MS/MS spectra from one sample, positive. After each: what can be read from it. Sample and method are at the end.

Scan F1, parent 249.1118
#1 (100.0755 2)
#2 (128.0619 2)
#3 (129.0697 8) "C10H9+"
#4 (131.0855 13) "C10H11+"
#5 (141.0697 2) "C11H9+"
#6 (143.0854 3)
#7 (145.0647 3) "C10H9O+"
#8 (157.0647 6) "C11H9O+ loss of C3H8O3"
#9 (159.0804 24) "C11H11O+ loss of C3H6O3"
#10 (161.0960 9) "C11H13O+ loss of C3H4O3"
#11 (163.1116 3) "C11H15O+ loss of C3H2O3"
#12 (170.0723 3)
#13 (171.0803 6) "C12H11O+ loss of C2H6O3"
#14 (173.0596 3)
#15 (187.0752 21) "C12H11O2+ loss of C2H6O2"
#16 (189.0909 11) "C12H13O2+ loss of C2H4O2"
#17 (199.0753 3) "C13H11O2+ loss of CH6O2"
#18 (204.0780 10) "C12H12O3+•"
#19 (216.0780 4) "C13H12O3+•"
#20 (221.1169 4)
#21 (231.1015 8) "C14H15O3+ loss of H2O"
#22 (249.1119 100) "C14H17O4+ precursor"
Assignment: Level 3: related to the [M+H-H2O]+ ion of 1-[3-hydroxy-2-(2-hydroxypropan-2-yl)-2,3-dihydro-1-benzofuran-5-yl]ethanone, CC(=O)c1ccc2c(c1)C(O)C(C(C)(C)O)O2, with +CH2O (+30.0106 Da). Ion formula C14H17O4+. The scaffold is a hypothesis. RT = 147 s

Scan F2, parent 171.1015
#1 (55.0183 9) "C3H3O+"
#2 (55.0547 100) "C4H7+"
#3 (67.0546 16) "C5H7+"
#4 (69.0338 9) "C4H5O+"
#5 (69.0702 16) "C5H9+"
#6 (79.0544 19) "C6H7+ loss of C3H8O3"
#7 (81.0700 19) "C6H9+ loss of C3H6O3"
#8 (83.0492 6) "C5H7O+ loss of C4H8O2"
#9 (83.0856 58) "C6H11+ loss of C3H4O3"
#10 (93.0699 5) "C7H9+ loss of C2H6O3"
#11 (97.1011 92) "C7H13+ loss of C2H2O3"
#12 (98.1044 4)
#13 (107.0854 22) "C8H11+ loss of CH2O2 + H2O"
#14 (125.0960 23) "C8H13O+ loss of CH2O2"
Assignment: Ion formula C9H15O3+; adduct and structure open. Class: Lactones. RT = 140 s

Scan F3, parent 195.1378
#1 (57.0339 49) "C3H5O+"
#2 (79.0544 9) "C6H7+"
#3 (81.0700 9) "C6H9+"
#4 (85.0649 8) "C5H9O+"
#5 (89.0597 33)
#6 (93.0699 16) "C7H9+"
#7 (95.0855 13) "C7H11+"
#8 (99.0441 100) "C5H7O2+ loss of C7H12"
#9 (107.0855 22) "C8H11+ loss of C4H8O2"
#10 (109.0648 12) "C7H9O+ loss of C5H10O"
#11 (119.0856 13) "C9H11+ loss of C3H8O2"
#12 (121.1012 15) "C9H13+ loss of C3H6O2"
#13 (123.0804 35) "C8H11O+ loss of C4H8O"
#14 (133.0859 7)
#15 (135.0803 7) "C9H11O+ loss of C3H8O"
#16 (135.1168 11) "C10H15+ loss of C2H4O2"
#17 (137.0961 10) "C9H13O+ loss of C3H6O"
#18 (149.1325 24) "C11H17+ loss of CH2O2"
#19 (159.1169 13) "C12H15+ loss of 2 H2O"
#20 (167.1430 6) "C11H19O+ loss of CO"
#21 (177.1274 39) "C12H17O+ loss of H2O"
#22 (195.1380 92) "C12H19O2+ precursor"
Assignment: Ion formula C12H19O2+; adduct and structure open. RT = 140 s

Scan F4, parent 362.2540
#1 (81.0700 63) "C6H9+"
#2 (93.0699 38) "C7H9+"
#3 (95.0492 34) "C6H7O+"
#4 (95.0855 31) "C7H11+"
#5 (99.0440 40) "C5H7O2+"
#6 (107.0491 32) "C7H7O+"
#7 (107.0855 41) "C8H11+"
#8 (109.0648 37) "C7H9O+"
#9 (119.0856 32) "C9H11+"
#10 (121.1010 43) "C9H13+"
#11 (123.0803 46) "C8H11O+"
#12 (125.0960 45) "C8H13O+"
#13 (137.0597 52) "C8H9O2+"
#14 (137.0960 48) "C9H13O+"
#15 (147.1168 39) "C11H15+"
#16 (162.0675 32) "C10H10O2+•"
#17 (163.1118 31) "C11H15O+"
#18 (173.1174 44) "C9H17O3+"
#19 (211.1324 35)
#20 (273.1842 39) "C18H25O2+ loss of H11NO4"
#21 (291.1946 100) "C18H27O3+ loss of H9NO3"
#22 (309.2051 91) "C18H29O4+ loss of 2 H2O + NH3"
Assignment: Ion C18H36NO6+, likely [M+NH4]+ of C18H32O6; structure open. RT = 146 s.
Structure candidates for C18H32O6 [M+NH4]+, most likely first: 0.10 delta14-9-PhytoF, CCC(O)C=CC(O)C1CC(O)C(CCCCCCCC(=O)O)O1; 0.09 delta14-10-PhytoF, CCC(O)C=CC1OC(C(O)CCCCCCCC(=O)O)CC1O; 0.81 none of these

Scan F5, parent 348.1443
#1 (95.0855 3)
#2 (97.0647 4)
#3 (99.0440 4) "C5H7O2+"
#4 (107.0856 3)
#5 (125.0961 4)
#6 (137.0597 4) "C8H9O2+"
#7 (155.1067 3)
#8 (163.1117 5) "C11H15O+"
#9 (170.1175 8) "C9H16NO2+"
#10 (181.1221 9) "C11H17O2+"
#11 (221.0966 5) "C16H13O+"
#12 (230.1537 6) "C15H20NO+"
#13 (249.0907 11) "C17H13O2+ loss of CH9NO4"
#14 (249.1848 14)
#15 (267.1012 31) "C17H15O3+ loss of CH7NO3"
#16 (267.1950 23)
#17 (277.0849 4) "C18H13O3+ loss of H9NO3"
#18 (285.2057 10)
#19 (295.0958 100) "C18H15O4+ loss of 2 H2O + NH3"
#20 (296.0990 9)
#21 (303.2166 4)
#22 (313.1061 9) "C18H17O5+ loss of H2O + NH3"
Assignment: Ion C18H22NO6+, likely [M+NH4]+ of C18H18O6; structure open. RT = 146 s

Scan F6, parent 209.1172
#1 (55.0183 47) "C3H3O+"
#2 (67.0546 74) "C5H7+"
#3 (79.0544 50) "C6H7+"
#4 (81.0336 100) "C5H5O+"
#5 (81.0700 72) "C6H9+"
#6 (93.0698 69) "C7H9+"
#7 (95.0491 50) "C6H7O+"
#8 (107.0491 95) "C7H7O+"
#9 (107.0855 58) "C8H11+"
#10 (121.0648 68) "C8H9O+ loss of C4H8O2"
#11 (121.1011 91) "C9H13+ loss of C3H4O3"
#12 (125.0597 49) "C7H9O2+ loss of C5H8O"
#13 (131.0854 42) "C10H11+ loss of C2H6O3"
#14 (133.1012 47) "C10H13+ loss of C2H4O3"
#15 (135.1167 42) "C10H15+ loss of C2H2O3"
#16 (145.1010 72) "C11H13+ loss of CH2O2 + H2O"
#17 (149.0598 75) "C9H9O2+ loss of C3H8O"
#18 (149.0961 53) "C10H13O+ loss of C2H4O2"
#19 (163.1118 58) "C11H15O+ loss of CH2O2"
#20 (167.0703 53) "C9H11O3+ loss of C3H6"
#21 (173.0961 45) "C12H13O+ loss of 2 H2O"
#22 (177.0547 42)
Assignment: Ion formula C12H17O3+; adduct and structure open. RT = 143 s

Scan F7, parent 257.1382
#1 (57.0340 9) "C3H5O+"
#2 (67.0545 17) "C5H7+"
#3 (71.0494 10) "C4H7O+"
#4 (81.0700 12) "C6H9+"
#5 (89.0597 18) "C4H9O2+"
#6 (91.0543 16) "C7H7+"
#7 (93.0699 23) "C7H9+"
#8 (95.0855 63) "C7H11+"
#9 (99.0440 12) "C5H7O2+"
#10 (109.1012 42) "C8H13+"
#11 (111.0804 11) "C7H11O+"
#12 (119.0855 40) "C9H11+"
#13 (125.0961 12) "C8H13O+"
#14 (133.0859 11) "C6H13O3+"
#15 (137.0961 100) "C9H13O+"
#16 (143.1066 20) "C8H15O2+"
#17 (147.1167 11) "C11H15+"
#18 (155.1066 12) "C9H15O2+"
#19 (165.0910 14) "C10H13O2+ loss of C3H8O3"
#20 (183.1016 11) "C10H15O3+ loss of C3H6O2"
#21 (239.1275 20) "C13H19O4+ loss of H2O"
#22 (257.1381 38) "C13H21O5+ precursor"
Assignment: Ion formula C13H21O5+; adduct and structure open. RT = 145 s

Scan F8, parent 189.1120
#1 (55.0547 31) "C4H7+"
#2 (67.0545 10) "C5H7+"
#3 (69.0338 9) "C4H5O+"
#4 (69.0702 8) "C5H9+"
#5 (79.0544 9) "C6H7+"
#6 (81.0701 12) "C6H9+"
#7 (83.0856 38) "C6H11+"
#8 (93.0699 7) "C7H9+ loss of C2H8O4"
#9 (97.1012 99) "C7H13+ loss of C2H4O4"
#10 (107.0855 23) "C8H11+ loss of CH6O4"
#11 (108.0807 33)
#12 (119.0858 6)
#13 (125.0597 11) "C7H9O2+ loss of C2H8O2"
#14 (125.0961 100) "C8H13O+ loss of CH2O2 + H2O"
#15 (131.0855 6)
#16 (132.0808 14)
#17 (135.0802 6) "C9H11O+ loss of 3 H2O"
#18 (148.0755 9)
#19 (153.0913 8) "C9H13O2+ loss of 2 H2O"
#20 (171.1015 8) "C9H15O3+ loss of H2O"
#21 (172.1121 48)
#22 (189.1119 34) "C9H17O4+ precursor"
Assignment: Ion C9H17O4+, likely [M+H]+ of C9H16O4; structure open. Class: Fatty Acyls. RT = 142 s.
Structure candidates for C9H16O4 [M+H]+, most likely first: 0.49 Azelaic acid, O=C(O)CCCCCCCC(=O)O; 0.03 3-ethylheptanedioic acid, CCC(CCCC(=O)O)CC(=O)O; 0.03 3,4-dimethylheptanedioic acid, CC(CCC(=O)O)C(C)CC(=O)O; 0.45 none of these

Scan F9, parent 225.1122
#1 (71.0494 24) "C4H7O+"
#2 (81.0700 18) "C6H9+"
#3 (95.0490 32) "C6H7O+"
#4 (99.0440 25) "C5H7O2+"
#5 (107.0855 18) "C8H11+"
#6 (109.0648 18) "C7H9O+"
#7 (119.0855 22) "C9H11+"
#8 (121.1011 17) "C9H13+"
#9 (123.0803 23) "C8H11O+"
#10 (133.1010 16) "C10H13+ loss of C2H4O4"
#11 (137.0597 100) "C8H9O2+ loss of C4H8O2"
#12 (137.0960 18) "C9H13O+ loss of C3H4O3"
#13 (147.1167 16) "C11H15+ loss of CH2O4"
#14 (149.0962 24) "C10H13O+ loss of C2H4O3"
#15 (154.1226 49)
#16 (161.0961 35) "C11H13O+ loss of CH2O2 + H2O"
#17 (165.0909 19) "C10H13O2+ loss of C2H4O2"
#18 (179.1065 37) "C11H15O2+ loss of CH2O2"
#19 (191.1066 24)
#20 (194.0411 16)
#21 (207.1017 39) "C12H15O3+ loss of H2O"
#22 (207.1379 44)
Assignment: Ion formula C12H17O4+; adduct and structure open. RT = 147 s

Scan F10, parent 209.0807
#1 (55.0183 92) "C3H3O+"
#2 (91.0542 12) "C7H7+"
#3 (93.0698 17) "C7H9+"
#4 (95.0491 7)
#5 (99.0440 20)
#6 (103.0541 23) "C8H7+"
#7 (106.0412 9)
#8 (107.0491 9) "C7H7O+"
#9 (117.0334 10) "C8H5O+ loss of C3H8O3"
#10 (121.0647 42) "C8H9O+ loss of C3H4O3"
#11 (125.0596 11)
#12 (131.0491 21) "C9H7O+ loss of C2H6O3"
#13 (145.0284 40) "C9H5O2+ loss of C2H8O2"
#14 (149.0597 61) "C9H9O2+ loss of C2H4O2"
#15 (149.0960 7)
#16 (153.0546 15) "C8H9O3+ loss of C3H4O"
#17 (153.0909 8)
#18 (163.0753 13)
#19 (177.0546 100) "C10H9O3+ loss of CH4O"
#20 (181.0859 15)
#21 (191.0701 53) "C11H11O3+ loss of H2O"
#22 (209.0808 65) "C11H13O4+ precursor"
Assignment: C11H12O4, [M+H]+: Sinapaldehyde or an isomer (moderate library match). COc1cc(C=CC=O)cc(OC)c1O. (Phenols). RT = 139 s

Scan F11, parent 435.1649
#1 (81.0700 7) "C6H9+"
#2 (95.0491 8) "C6H7O+"
#3 (95.0854 6) "C7H11+"
#4 (99.0440 6) "C5H7O2+"
#5 (107.0490 12) "C7H7O+"
#6 (107.0856 7) "C8H11+"
#7 (109.0648 6) "C7H9O+"
#8 (123.0803 6) "C8H11O+"
#9 (125.0960 6) "C8H13O+"
#10 (167.0703 57) "C9H11O3+"
#11 (173.0597 6) "C11H9O2+"
#12 (181.0494 100) "C9H9O4+"
#13 (187.0751 10) "C12H11O2+"
#14 (191.1071 5) "C12H15O2+"
#15 (201.0549 6) "C12H9O3+"
#16 (205.0855 6) "C12H13O3+"
#17 (219.1013 6) "C13H15O3+"
#18 (221.0806 8) "C12H13O4+"
#19 (233.0806 52) "C13H13O4+"
#20 (263.0914 7) "C14H15O5+"
#21 (387.1424 9) "C21H23O7+ loss of CH4O2"
#22 (417.1537 15) "C22H25O8+ loss of H2O"
Assignment: Ion C22H27O9+, likely [M+H]+ of C22H26O9; structure open. Class: Furanoid lignans. RT = 147 s.
Structure candidates for C22H26O9 [M+H]+, most likely first: 0.45 Ciwujiatone, COc1cc(C(=O)C2COC(c3cc(OC)c(O)c(OC)c3)C2CO)cc(OC)c1O; 0.55 none of these

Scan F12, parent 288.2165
#1 (69.0702 26) "C5H9+"
#2 (81.0700 33) "C6H9+"
#3 (93.0698 28) "C7H9+"
#4 (95.0855 46) "C7H11+"
#5 (99.0441 28) "C5H7O2+"
#6 (107.0855 30) "C8H11+"
#7 (109.1012 23) "C8H13+"
#8 (115.0754 48) "C6H11O2+"
#9 (119.0854 33) "C9H11+"
#10 (121.1011 47) "C9H13+"
#11 (128.0706 26)
#12 (133.1011 63) "C10H13+"
#13 (147.1168 33) "C11H15+"
#14 (173.1324 100) "C13H17+"
#15 (174.0763 27) "C7H12NO4+"
#16 (175.1117 25) "C12H15O+"
#17 (207.1382 61) "C13H19O2+ loss of C2H11NO2"
#18 (217.1588 60) "C15H21O+ loss of H9NO3"
#19 (225.1486 79) "C13H21O3+ loss of C2H9NO"
#20 (235.1335 24)
#21 (235.1691 81) "C15H23O2+ loss of 2 H2O + NH3"
#22 (269.1895 26)
Assignment: Ion formula C15H30NO4+; adduct and structure open. RT = 143 s

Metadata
Source given for the study: environmental samples
Acquired on: Q Exactive
Preparation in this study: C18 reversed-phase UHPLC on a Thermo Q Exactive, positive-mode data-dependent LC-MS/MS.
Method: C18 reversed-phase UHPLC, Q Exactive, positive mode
Data set: EMP 500 Metabolomics
